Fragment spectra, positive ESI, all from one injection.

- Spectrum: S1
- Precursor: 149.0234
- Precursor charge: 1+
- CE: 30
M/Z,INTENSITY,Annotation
93.0334,2,C6H5O+
111.0440,2,
121.0283,23,C7H5O2+
121.0393,5,
149.0233,100,C8H5O3+ (precursor)
Annotation: Ion formula C8H5O3+; adduct and structure open. Observed at 168 s.

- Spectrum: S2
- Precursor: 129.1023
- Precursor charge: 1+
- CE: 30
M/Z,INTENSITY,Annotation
111.0920,17,C6H11N2+
112.0988,7,
129.1021,100,C6H13N2O+ (precursor)
Annotation: C6H13N2O+; most likely C6H12N2O as [M+H]+. No structure assigned. Observed at 166 s.
Candidates for C6H12N2O [M+H]+, with the chance of each: N-(3,4,5,6-tetrahydro-2H-azepin-7-yl)hydroxylamine, ONC1=NCCCCC1: 0.07 | 1-oxido-4-aza-1-azoniabicyclo[2.2.2]octane, [O-][N+]12CCN(CC1)CC2: 0.07 | something else: 0.86

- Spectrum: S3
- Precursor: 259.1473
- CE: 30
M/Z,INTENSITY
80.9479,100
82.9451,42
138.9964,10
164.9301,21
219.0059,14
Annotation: No confident match or formula. Observed at 168 s.

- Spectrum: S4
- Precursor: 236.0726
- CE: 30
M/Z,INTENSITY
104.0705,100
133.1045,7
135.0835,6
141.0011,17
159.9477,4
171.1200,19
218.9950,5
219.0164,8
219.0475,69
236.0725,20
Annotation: Not annotated. Observed at 170 s.

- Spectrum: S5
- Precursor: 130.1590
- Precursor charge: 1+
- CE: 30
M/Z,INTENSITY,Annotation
74.0965,10,C4H12N+
88.1121,47,C5H14N+
130.1590,100,C8H20N+ (precursor)
Annotation: Ion formula C8H20N+; adduct and structure open. Observed at 166 s.

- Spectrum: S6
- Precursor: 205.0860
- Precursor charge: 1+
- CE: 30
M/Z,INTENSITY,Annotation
149.0233,100,C8H5O3+
Annotation: Ion formula C12H13O3+; adduct and structure open. Observed at 167 s.

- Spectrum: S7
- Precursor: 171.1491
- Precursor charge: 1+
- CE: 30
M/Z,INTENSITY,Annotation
72.0445,30,C3H6NO+
83.0855,7,C6H11+
89.0709,55,C3H9N2O+
171.1491,100,C9H19N2O+ (precursor)
Annotation: C9H19N2O+; most likely C9H18N2O as [M+H]+. No structure assigned. Observed at 170 s.
Candidates for C9H18N2O [M+H]+, with the chance of each: 3-Cyclohexyl-1,1-dimethylurea, CN(C)C(=O)NC1CCCCC1: 0.23 | something else: 0.77

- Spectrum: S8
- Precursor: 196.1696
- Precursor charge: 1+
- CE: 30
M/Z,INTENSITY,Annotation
81.0699,1,C6H9+
84.0444,1,C4H6NO+
95.0856,1,C7H11+
196.1696,100,C12H22NO+ (precursor)
Annotation: Ion formula C12H22NO+; adduct and structure open. Observed at 167 s.

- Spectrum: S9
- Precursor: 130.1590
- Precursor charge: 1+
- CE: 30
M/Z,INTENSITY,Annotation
74.0964,10,C4H12N+
88.1121,48,C5H14N+
130.1590,100,C8H20N+ (precursor)
Annotation: Ion formula C8H20N+; adduct and structure open. Observed at 168 s.

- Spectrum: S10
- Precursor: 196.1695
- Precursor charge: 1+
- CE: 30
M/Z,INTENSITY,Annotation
81.0701,1,C6H9+
84.0444,1,C4H6NO+
95.0857,1,C7H11+
196.1696,100,C12H22NO+ (precursor)
Annotation: Ion formula C12H22NO+; adduct and structure open. Observed at 170 s.

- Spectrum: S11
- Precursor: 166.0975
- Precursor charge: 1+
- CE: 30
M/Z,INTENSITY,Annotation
80.9476,7,
124.0869,100,C6H10N3+
125.0709,10,C6H9N2O+
166.0974,46,C8H12N3O+ (precursor)
Annotation: C8H12N3O+; most likely C8H11N3O as [M+H]+. No structure assigned. Observed at 170 s.

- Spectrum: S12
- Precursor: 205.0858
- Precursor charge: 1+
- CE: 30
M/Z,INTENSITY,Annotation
149.0233,100,C8H5O3+
Annotation: Ion formula C12H13O3+; adduct and structure open. Observed at 170 s.

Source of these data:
Source: Homo sapiens
Mass spectrometer: Thermo Q Exactive HF hybrid Orbitrap
This injection: time: 6 days; genotype: HADHA mutant; treatment: fatty acid supplementation; material: iPSC-derived cardiomyocytes; mass range: lowmz; method: reversed phase C18, positive mode
Project: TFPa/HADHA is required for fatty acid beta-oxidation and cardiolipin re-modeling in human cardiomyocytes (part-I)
